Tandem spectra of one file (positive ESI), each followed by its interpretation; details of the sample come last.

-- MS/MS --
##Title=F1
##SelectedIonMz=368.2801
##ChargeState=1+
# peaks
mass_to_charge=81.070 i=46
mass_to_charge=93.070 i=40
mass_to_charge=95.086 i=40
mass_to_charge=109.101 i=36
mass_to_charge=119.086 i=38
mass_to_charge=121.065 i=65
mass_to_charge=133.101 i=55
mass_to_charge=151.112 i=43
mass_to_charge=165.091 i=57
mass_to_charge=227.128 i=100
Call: Likely formula C21H34O4 ([M+NH4]+, ion C21H38NO4+). Class: Prenol lipids. (p = 0.94). Elutes at 5.4 min.

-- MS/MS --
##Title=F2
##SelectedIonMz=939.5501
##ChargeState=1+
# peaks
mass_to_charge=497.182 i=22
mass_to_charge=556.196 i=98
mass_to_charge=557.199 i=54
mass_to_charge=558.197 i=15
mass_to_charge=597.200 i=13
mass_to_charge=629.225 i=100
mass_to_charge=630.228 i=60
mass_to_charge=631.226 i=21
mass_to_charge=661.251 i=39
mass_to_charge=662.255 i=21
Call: No annotation. Elutes at 5.5 min.

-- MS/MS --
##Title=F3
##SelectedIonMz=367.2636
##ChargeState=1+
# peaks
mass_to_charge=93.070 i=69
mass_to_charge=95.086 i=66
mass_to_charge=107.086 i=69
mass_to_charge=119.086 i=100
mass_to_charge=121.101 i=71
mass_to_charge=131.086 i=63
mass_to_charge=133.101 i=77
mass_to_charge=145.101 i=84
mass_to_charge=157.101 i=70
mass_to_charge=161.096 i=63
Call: Fragment formulas: 145.101 C11H13+, 119.086 C9H11+. The ion is C25H35O2+. Class: Prenol lipids. (p = 0.99). Elutes at 5.5 min.
Ranked candidates: CC(C=O)=CC=CC=C(C)C=CC=C(C)C=CC1C(C)=CC(O)CC1(C)C as [M+H]+ 0.19; CC(C=O)=CC=CC=C(C)C=CC=C(C)C=CC1(O)C(C)(C)CCCC1(C)O as [M+H-H2O]+ 0.08; none of these 0.73

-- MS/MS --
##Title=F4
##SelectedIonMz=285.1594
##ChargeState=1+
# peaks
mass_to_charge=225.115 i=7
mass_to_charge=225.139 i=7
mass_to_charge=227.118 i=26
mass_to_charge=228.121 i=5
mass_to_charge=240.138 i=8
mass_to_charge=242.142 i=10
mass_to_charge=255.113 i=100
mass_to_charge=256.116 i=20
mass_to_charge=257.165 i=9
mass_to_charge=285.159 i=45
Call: Likely formula C17H20N2O2 ([M+H]+, ion C17H21N2O2+). (p = 0.93). Elutes at 5.5 min.

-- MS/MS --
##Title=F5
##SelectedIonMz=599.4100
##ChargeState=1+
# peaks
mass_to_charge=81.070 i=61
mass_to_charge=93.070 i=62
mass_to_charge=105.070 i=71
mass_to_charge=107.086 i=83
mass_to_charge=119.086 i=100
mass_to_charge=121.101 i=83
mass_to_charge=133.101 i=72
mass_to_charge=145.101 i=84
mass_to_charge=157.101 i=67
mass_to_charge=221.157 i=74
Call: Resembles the [M+H]+ spectrum of Astaxanthin (CC(C=CC=C(C)C=CC1C(C)C(=O)C(=O)CC1(C)C)=CC=CC=C(C)C=CC=C(C)C=CC1C(C)C(=O)C(=O)CC1(C)C, m/z 597.3938); the precursor differs by +H2. Ion C40H55O4+, neutral C40H54O4. The scaffold is a hypothesis. Elutes at 5.5 min.

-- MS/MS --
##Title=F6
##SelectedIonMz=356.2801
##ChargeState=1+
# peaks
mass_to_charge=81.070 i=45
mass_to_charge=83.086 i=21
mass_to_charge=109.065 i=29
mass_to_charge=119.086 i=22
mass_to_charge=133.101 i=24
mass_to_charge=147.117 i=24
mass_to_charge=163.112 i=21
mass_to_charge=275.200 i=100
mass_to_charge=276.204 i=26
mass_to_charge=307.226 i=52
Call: Likely formula C20H34O4 ([M+NH4]+, ion C20H38NO4+). (p = 0.93). Elutes at 5.5 min.

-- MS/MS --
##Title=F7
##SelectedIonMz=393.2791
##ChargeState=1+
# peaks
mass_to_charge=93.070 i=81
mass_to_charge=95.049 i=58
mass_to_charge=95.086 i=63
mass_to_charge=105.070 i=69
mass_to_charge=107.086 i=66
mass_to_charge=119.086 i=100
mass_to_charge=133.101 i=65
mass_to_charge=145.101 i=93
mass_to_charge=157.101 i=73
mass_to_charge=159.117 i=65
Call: Peaks explained: 157.101 C12H13+, 145.101 C11H13+, 119.086 C9H11+, 93.070 C7H9+. Likely formula C27H36O2 ([M+H]+, ion C27H37O2+). Class: Prenol lipids. (p = 0.75). Elutes at 5.5 min.
Ranked candidates for C27H36O2 [M+H]+: 3-hydroxy-10'-apo-alpha-carotenal, CC(C=CC=O)=CC=CC=C(C)C=CC=C(C)C=CC1C(C)=CC(O)CC1(C)C 0.37; none of these 0.63

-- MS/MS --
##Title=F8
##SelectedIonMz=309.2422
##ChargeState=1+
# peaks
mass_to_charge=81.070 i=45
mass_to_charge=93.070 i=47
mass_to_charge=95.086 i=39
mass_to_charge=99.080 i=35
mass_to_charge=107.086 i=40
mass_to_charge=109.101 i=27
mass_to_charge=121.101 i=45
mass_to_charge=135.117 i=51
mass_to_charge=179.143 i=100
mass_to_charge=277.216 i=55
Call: The ion is C19H33O3+. Class: Fatty Acyls. (p = 1.00). Elutes at 5.5 min.

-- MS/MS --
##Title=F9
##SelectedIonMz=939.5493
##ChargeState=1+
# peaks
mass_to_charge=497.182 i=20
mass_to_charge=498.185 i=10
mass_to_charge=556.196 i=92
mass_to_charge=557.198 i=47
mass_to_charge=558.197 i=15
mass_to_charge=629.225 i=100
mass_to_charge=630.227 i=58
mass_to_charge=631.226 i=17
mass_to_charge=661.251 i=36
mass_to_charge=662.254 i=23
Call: No annotation. Elutes at 5.6 min.

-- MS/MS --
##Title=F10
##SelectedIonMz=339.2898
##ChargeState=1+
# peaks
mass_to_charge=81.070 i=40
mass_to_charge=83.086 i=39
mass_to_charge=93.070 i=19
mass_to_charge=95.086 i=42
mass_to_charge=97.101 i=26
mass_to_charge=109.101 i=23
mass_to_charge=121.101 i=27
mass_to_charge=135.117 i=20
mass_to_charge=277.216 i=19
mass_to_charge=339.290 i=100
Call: Peaks explained: 121.101 C9H13+, 95.086 C7H11+, 83.086 C6H11+, 81.070 C6H9+. The ion is C21H39O3+. (p = 1.00). Elutes at 5.6 min.

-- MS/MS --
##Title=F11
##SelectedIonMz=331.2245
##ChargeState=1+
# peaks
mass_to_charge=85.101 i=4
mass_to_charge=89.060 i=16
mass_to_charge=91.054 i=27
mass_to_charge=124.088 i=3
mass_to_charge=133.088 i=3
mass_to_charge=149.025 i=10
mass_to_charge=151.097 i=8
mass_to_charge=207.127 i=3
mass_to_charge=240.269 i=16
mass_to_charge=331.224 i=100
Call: The ion is C19H32NaO3+. Class: Fatty Acyls. Another ion of the same compound would help confirm this. (p = 0.98). Elutes at 5.6 min.

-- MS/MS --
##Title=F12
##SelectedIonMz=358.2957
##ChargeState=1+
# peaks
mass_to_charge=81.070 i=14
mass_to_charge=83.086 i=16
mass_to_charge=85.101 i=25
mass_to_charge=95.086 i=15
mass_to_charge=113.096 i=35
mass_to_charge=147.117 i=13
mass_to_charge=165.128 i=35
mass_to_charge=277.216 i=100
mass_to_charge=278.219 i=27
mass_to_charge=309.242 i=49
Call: Likely formula C20H36O4 ([M+NH4]+, ion C20H40NO4+). (p = 0.93). Elutes at 5.6 min.
Ranked candidates for C20H36O4 [M+NH4]+: dimethyl (E)-octadec-9-enedioate, COC(=O)CCCCCCCC=CCCCCCCCC(=O)OC 0.10; none of these 0.90

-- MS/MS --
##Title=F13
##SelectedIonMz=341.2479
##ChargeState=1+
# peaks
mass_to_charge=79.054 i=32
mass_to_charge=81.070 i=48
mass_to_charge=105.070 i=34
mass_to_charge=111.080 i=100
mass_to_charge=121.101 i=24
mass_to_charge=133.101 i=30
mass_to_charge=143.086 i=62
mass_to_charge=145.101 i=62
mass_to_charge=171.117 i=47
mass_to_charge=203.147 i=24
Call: Peaks explained: 171.117 C13H15+, 145.101 C11H13+, 143.086 C11H11+, 111.080 C7H11O+, 105.070 C8H9+, 81.070 C6H9+. The ion is C23H33O2+. (p = 1.00). Elutes at 5.7 min.

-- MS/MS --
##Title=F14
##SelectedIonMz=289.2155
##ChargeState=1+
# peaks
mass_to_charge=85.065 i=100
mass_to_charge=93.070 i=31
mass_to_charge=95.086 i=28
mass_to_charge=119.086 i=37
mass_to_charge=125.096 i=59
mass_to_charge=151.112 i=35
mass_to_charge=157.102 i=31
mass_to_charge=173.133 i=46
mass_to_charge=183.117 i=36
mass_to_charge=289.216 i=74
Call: Main product ions: 125.096 C8H13O+, 85.065 C5H9O+. The ion is C19H29O2+. (p = 1.00). Elutes at 5.7 min.

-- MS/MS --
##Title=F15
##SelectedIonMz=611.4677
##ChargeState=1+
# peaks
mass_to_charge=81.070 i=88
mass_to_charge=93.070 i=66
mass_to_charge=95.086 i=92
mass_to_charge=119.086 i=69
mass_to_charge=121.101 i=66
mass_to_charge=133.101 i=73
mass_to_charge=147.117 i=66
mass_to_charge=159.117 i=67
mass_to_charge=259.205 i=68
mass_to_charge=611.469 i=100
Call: The ion is C39H63O5+. (p = 0.99). Elutes at 5.8 min.

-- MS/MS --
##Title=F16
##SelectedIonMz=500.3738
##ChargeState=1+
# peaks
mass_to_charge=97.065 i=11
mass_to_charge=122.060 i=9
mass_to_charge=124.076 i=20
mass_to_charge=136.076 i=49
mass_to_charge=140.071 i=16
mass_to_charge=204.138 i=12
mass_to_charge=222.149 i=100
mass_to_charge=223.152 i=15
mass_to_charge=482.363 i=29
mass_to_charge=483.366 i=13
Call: Main product ions: 482.363 C31H48NO3+, 222.149 C13H20NO2+, 136.076 C8H10NO+. The ion is C31H50NO4+. (p = 0.92). Elutes at 5.8 min.

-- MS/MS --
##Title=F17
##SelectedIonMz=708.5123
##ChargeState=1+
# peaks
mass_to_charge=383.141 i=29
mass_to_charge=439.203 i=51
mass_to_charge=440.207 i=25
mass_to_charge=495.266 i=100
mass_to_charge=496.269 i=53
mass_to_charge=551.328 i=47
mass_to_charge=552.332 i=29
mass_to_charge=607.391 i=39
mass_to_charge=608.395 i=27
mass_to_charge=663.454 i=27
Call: Unassigned. Elutes at 5.8 min.

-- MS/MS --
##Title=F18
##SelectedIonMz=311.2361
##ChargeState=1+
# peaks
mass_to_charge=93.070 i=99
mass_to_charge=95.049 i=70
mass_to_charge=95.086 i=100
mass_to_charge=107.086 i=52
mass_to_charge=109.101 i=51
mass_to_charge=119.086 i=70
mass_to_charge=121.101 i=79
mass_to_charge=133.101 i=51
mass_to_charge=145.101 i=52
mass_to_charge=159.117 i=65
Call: The ion is C22H31O+. (p = 0.99). Elutes at 5.8 min.
Ranked candidates: Desogestrel, C#CC1(O)CCC2C3CCC4=CCCCC4C3C(=C)CC21CC as [M+H]+ 0.07; CC(C=CC=C(C)C1=CC2=C(C)CCCC2(C)CCC1)=CC=O as [M+H]+ 0.07; CC(C=CC=C(C)C1=CC2=C(CCC1)CCCC2(C)C)=CC=O as [M+H]+ 0.06; CC12Cc3cocc3CC1CCC1C2CCC2(C)C1CCC2(C)O as [M+H-H2O]+ 0.04; none of these 0.76

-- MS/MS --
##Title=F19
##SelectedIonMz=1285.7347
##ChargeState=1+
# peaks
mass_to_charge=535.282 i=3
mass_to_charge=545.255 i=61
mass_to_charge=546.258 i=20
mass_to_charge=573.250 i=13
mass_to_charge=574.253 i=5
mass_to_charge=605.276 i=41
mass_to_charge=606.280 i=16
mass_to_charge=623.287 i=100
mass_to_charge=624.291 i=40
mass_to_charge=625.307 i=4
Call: No confident match or formula. Elutes at 5.9 min.

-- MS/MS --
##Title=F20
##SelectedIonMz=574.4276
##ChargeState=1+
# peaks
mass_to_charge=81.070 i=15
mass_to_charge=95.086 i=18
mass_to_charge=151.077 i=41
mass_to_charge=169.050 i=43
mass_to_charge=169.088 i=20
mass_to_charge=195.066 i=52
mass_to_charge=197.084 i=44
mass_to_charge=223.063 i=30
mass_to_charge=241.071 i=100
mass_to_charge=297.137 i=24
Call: The ion is C31H60NO8+. (p = 0.95). Elutes at 5.9 min.

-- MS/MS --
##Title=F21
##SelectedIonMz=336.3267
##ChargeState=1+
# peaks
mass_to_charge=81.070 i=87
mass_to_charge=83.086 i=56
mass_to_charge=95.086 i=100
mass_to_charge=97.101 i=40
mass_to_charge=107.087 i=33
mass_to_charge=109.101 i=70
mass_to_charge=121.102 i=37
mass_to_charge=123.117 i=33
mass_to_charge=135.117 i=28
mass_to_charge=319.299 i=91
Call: The ion is C22H42NO+. (p = 0.99). Elutes at 5.9 min.

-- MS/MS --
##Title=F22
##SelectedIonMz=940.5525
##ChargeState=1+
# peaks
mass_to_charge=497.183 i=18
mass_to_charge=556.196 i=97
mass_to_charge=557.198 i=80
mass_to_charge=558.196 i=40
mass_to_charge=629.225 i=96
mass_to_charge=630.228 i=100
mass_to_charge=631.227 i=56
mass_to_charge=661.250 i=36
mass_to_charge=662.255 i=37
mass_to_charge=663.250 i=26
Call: Not annotated. Elutes at 6.0 min.

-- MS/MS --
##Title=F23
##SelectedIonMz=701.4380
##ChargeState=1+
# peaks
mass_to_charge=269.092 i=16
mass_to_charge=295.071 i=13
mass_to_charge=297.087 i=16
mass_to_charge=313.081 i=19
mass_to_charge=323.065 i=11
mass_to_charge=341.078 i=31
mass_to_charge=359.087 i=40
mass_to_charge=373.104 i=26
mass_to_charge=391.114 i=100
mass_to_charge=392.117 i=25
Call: No confident match or formula. Elutes at 6.0 min.

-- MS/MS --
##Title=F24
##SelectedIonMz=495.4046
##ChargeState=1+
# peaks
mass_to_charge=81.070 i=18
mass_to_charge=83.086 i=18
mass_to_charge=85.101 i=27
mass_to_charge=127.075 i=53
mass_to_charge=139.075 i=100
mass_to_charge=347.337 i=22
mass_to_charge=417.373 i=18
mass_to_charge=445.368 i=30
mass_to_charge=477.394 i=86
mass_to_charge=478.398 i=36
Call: The ion is C30H55O5+. (p = 0.99). Elutes at 6.0 min.

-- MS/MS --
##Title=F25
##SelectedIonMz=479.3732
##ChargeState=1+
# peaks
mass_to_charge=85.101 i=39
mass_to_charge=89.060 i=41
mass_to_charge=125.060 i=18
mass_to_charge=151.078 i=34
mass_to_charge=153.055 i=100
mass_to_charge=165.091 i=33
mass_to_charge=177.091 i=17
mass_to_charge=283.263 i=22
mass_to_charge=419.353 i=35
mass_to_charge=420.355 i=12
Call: Likely formula C29H50O5 ([M+H]+, ion C29H51O5+). (p = 0.94). Elutes at 6.0 min.

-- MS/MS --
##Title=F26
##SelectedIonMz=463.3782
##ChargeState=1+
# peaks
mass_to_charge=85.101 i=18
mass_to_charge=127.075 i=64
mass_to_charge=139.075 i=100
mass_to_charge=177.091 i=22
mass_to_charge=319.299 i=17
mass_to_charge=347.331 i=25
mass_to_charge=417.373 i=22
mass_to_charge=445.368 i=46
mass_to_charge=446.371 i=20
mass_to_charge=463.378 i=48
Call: The ion is C29H51O4+. (p = 0.99). Elutes at 6.1 min.

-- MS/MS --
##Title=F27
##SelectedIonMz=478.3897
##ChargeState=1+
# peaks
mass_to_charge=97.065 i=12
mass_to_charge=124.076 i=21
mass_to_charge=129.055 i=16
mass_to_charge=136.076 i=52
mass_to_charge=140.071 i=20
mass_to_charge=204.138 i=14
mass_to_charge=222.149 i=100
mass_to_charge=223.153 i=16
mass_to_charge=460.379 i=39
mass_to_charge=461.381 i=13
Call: The ion is C29H52NO4+. (p = 0.98). Elutes at 6.1 min.

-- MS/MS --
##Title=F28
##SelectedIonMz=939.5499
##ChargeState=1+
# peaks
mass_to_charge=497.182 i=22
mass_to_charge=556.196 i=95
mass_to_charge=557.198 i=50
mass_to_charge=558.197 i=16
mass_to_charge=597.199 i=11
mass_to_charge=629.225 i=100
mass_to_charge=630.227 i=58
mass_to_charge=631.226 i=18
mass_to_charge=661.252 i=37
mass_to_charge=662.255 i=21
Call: Unknown. Elutes at 6.2 min.

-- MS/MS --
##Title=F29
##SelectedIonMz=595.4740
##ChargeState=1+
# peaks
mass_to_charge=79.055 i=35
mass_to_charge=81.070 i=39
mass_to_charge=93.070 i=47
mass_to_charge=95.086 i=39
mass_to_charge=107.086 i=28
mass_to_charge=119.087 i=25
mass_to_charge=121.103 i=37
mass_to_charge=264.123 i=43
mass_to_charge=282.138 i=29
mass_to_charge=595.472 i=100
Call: Tentative composition C39H63O4+. Another ion of the same compound would help confirm this. (p = 0.79). Elutes at 6.2 min.

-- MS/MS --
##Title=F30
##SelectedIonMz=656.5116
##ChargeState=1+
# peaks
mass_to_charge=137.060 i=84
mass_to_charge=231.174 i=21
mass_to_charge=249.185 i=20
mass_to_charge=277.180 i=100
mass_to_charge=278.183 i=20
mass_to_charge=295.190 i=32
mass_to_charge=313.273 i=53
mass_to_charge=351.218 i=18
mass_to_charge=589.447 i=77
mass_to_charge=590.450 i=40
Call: Likely formula C37H66O8 ([M+NH4]+, ion C37H70NO8+). (p = 0.96). Elutes at 6.3 min.

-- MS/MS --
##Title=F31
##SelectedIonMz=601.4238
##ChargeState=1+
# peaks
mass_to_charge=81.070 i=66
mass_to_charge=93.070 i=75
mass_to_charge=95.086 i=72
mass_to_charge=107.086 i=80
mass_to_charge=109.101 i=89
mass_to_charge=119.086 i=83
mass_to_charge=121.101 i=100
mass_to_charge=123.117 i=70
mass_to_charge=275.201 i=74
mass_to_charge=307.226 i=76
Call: Peaks explained: 121.101 C9H13+, 119.086 C9H11+, 109.101 C8H13+, 107.086 C8H11+. The ion is C40H57O4+. Class: Prenol lipids. (p = 1.00). Elutes at 6.3 min.

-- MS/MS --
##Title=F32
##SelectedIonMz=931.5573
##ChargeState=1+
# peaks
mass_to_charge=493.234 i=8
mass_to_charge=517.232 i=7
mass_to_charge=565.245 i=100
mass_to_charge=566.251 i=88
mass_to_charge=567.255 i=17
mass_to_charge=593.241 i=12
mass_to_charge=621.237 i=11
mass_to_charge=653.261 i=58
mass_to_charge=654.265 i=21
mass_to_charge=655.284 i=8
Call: No confident match or formula. Elutes at 6.4 min.

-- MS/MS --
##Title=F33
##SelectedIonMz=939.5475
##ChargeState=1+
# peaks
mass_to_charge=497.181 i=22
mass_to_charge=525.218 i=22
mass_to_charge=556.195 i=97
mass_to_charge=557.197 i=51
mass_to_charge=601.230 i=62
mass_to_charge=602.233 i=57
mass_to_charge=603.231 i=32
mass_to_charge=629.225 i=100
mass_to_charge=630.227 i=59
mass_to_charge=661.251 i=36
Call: No annotation. Elutes at 6.4 min.

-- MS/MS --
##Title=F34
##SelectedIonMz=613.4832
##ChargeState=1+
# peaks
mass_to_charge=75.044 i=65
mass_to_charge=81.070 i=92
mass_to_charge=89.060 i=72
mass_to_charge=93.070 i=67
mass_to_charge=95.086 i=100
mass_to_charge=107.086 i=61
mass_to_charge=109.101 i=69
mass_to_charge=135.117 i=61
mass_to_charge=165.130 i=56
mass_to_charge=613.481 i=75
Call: Assigned ions: 109.101 C8H13+, 95.086 C7H11+, 93.070 C7H9+, 81.070 C6H9+. The ion is C39H65O5+. Class: Glycerolipids. (p = 0.99). Elutes at 6.4 min.

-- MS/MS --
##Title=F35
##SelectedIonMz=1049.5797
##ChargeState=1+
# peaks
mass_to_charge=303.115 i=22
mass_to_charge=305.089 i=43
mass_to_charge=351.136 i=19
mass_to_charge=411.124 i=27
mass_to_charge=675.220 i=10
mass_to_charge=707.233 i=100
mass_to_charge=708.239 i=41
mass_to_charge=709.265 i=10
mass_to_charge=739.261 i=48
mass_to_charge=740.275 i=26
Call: Not annotated. Elutes at 6.4 min.

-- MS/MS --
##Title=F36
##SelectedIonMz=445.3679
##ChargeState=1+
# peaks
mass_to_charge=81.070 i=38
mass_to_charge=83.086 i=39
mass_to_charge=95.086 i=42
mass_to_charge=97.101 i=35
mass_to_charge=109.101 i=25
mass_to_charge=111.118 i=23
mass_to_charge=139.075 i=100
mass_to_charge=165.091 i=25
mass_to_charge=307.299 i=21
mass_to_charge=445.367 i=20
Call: Fragments: 139.075 C8H11O2+, 95.086 C7H11+. The ion is C29H49O3+. (p = 0.98). Elutes at 6.4 min.
Ranked candidates for C29H48O3 [M+H]+: Cc1c(C)c2c(c(C=O)c1O)CCC(C)(CCCC(C)CCCC(C)CCCC(C)C)O2 0.08; CC(=CCC1=C(C)C(=O)C2(C)OC2(C)C1=O)CCCC(C)CCCC(C)CCCC(C)C 0.04; none of these 0.88

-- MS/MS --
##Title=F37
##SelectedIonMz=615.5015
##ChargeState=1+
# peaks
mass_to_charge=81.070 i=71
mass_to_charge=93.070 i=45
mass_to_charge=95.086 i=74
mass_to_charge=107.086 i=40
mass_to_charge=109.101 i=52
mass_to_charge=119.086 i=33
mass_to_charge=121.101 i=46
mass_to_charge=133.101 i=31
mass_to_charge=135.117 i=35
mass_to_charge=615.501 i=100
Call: The ion is C39H67O5+. Class: Glycerolipids. (p = 0.99). Elutes at 6.4 min.

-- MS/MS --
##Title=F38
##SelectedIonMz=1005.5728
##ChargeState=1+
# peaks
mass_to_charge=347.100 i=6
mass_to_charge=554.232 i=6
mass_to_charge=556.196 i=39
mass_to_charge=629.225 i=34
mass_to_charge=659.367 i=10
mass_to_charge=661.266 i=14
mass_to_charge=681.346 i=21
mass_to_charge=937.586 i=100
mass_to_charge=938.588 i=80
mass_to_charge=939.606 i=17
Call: Unknown. Elutes at 6.5 min.

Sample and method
Organism or sample type: Zea mays with Bacillus subtilis
Mass spectrometer: Q-Exactive
Preparation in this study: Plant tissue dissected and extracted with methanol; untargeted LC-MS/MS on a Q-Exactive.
Treatment: Bacillus subtilis inoculation
Extract: methanol
Material: corn plant tissue
Title: Corn-Bacillus Interaction V
Keywords: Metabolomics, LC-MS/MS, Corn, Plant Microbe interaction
